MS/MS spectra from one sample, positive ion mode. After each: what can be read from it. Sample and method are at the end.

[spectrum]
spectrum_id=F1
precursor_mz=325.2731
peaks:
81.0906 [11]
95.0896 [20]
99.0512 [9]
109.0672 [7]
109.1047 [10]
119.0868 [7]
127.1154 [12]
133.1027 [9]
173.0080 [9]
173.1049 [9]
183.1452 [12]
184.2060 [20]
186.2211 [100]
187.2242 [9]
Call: No annotation. tR 6.9 min.

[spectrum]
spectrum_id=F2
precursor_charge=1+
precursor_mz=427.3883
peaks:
85.1041 [10]
91.0532 [5]
95.0863 [8] C7H11+
101.0624 [5]
104.0132 [6]
109.1024 [5]
133.0974 [5] C5H13N2O2+
135.0817 [5]
137.1305 [5]
149.0278 [5]
201.1637 [4] C15H21+
207.2104 [5] C15H27+
300.1207 [5]
311.2950 [20] C20H39O2+ (C5H12N2O lost)
324.3259 [100] C21H42NO+ (C4H9NO2 lost)
325.3307 [18]
337.3248 [5]
381.2573 [5]
Call: C25H51N2O3+; most likely C25H50N2O3 as [M+H]+. No structure assigned. Class: Carboxylic acids and derivatives. Confidence 0.95. tR 6.9 min.
Chance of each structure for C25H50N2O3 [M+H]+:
  carboxymethyl-dimethyl-[3-(octadecanoylamino)propyl]azanium, CCCCCCCCCCCCCCCCCC(=O)NCCC[N+](C)(C)CC(=O)[O-] 0.39
  CC(C)CCCCCCCCCCCCCCC(=O)NCCC[N+](C)(C)CC(=O)[O-] 0.06
  other 0.55

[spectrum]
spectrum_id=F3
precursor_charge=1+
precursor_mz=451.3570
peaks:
95.0865 [32] C7H11+
109.1031 [41]
119.0867 [43]
121.1033 [35]
133.1009 [33] C10H13+
135.1172 [41] C10H15+
145.1028 [45]
147.1173 [44] C11H15+
159.1188 [33]
161.1339 [46]
187.1491 [96] C14H19+
189.1640 [43] C14H21+
201.1648 [100] C15H21+
203.1799 [56] C15H23+
213.1644 [35] C16H21+
217.1958 [31] C16H25+
241.1954 [34] C18H25+
391.3365 [47] C29H43+ (C2H4O2 lost)
Call: Ion formula C31H47O2+; adduct and structure open. Class: Prenol lipids. Confidence 1.00. tR 7.9 min.

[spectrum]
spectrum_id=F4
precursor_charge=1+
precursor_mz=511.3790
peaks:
119.0861 [20] C9H11+
121.1016 [34] C9H13+
131.0866 [15] C10H11+
133.1019 [33] C10H13+
135.1163 [30] C10H15+
147.1185 [25]
161.1335 [17] C12H17+
173.1332 [17] C13H17+
175.1488 [48] C13H19+
187.1489 [34] C14H19+
189.1644 [49] C14H21+
191.1819 [15]
201.1645 [42] C15H21+
203.1794 [100] C15H23+
215.1805 [19] C16H23+
229.1922 [18]
391.3360 [18] C29H43+ (C4H8O4 lost)
451.3577 [17] C31H47O2+ (C2H4O2 lost)
Call: Ion formula C33H51O4+; adduct and structure open. Class: Prenol lipids. Confidence 1.00. tR 7.9 min.

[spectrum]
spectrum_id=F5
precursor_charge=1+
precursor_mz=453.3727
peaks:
95.0867 [54]
109.1031 [26]
119.0847 [28] C9H11+
121.1024 [23]
123.1178 [20] C9H15+
133.1023 [16] C10H13+
137.1332 [37] C10H17+
149.1344 [24]
173.1310 [19]
175.1491 [29] C13H19+
189.1631 [30] C14H21+
191.1787 [23] C14H23+
201.1635 [18] C15H21+
203.1799 [100] C15H23+
215.1815 [16]
241.1948 [20] C18H25+
243.2105 [23] C18H27+
393.3510 [18] C29H45+ (C2H4O2 lost)
Call: Ion formula C31H49O2+; adduct and structure open. Confidence 0.99. tR 8.9 min.

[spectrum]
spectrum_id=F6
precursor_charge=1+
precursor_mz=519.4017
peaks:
91.0535 [3]
93.0716 [4]
105.0709 [4]
119.0876 [3]
159.1195 [4]
193.0837 [4]
217.1199 [4]
263.1619 [100] C14H24NaO3+
264.1653 [15]
265.1741 [3]
327.2548 [3]
355.2845 [7] C21H39O4+ (C9H17NaO lost)
356.2879 [5]
377.2682 [3]
423.3631 [3]
516.3699 [4]
517.3819 [6]
519.3995 [12] C30H56NaO5+ (precursor)
Call: C30H56NaO5+; most likely C30H56O5 as [M+Na]+. No structure assigned. Class: Fatty Acyls. Confidence 0.92. tR 9.1 min.

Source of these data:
Organism: Homo sapiens
Instrument: maXis
Study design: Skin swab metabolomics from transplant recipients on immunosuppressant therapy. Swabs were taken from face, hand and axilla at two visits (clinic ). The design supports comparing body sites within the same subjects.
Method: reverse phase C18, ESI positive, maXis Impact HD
Clinical group: transplant recipients, chronic illness
Side: Right
Treatment: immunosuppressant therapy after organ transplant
Time: clinic visit
Extract: methanol 100%
Material: hand skin swab
Data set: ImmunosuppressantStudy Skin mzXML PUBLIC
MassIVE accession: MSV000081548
